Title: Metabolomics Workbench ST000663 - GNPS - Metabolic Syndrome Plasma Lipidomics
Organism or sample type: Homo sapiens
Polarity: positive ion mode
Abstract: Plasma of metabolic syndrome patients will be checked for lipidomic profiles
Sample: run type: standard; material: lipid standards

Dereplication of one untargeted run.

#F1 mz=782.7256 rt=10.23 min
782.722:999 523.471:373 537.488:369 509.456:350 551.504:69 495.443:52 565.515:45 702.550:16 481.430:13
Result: Ion formula probably C48H96NO6+.

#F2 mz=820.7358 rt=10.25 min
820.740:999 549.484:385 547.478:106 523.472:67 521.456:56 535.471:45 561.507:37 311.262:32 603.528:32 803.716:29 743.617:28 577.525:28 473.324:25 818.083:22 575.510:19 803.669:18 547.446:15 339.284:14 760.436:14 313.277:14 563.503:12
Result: Composition C51H98NO6+; not identified further. Likely class: Glycerolipids. (p = 1.00)

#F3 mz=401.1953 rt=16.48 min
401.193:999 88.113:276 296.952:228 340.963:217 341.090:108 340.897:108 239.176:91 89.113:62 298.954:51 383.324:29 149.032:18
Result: No confident match or formula.

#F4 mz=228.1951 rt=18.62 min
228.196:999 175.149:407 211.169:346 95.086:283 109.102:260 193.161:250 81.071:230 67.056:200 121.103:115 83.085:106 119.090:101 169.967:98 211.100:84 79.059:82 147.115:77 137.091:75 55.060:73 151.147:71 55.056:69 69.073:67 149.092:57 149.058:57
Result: Composition C13H26NO2+; not identified further. Likely class: Fatty Acyls. (p = 1.00)
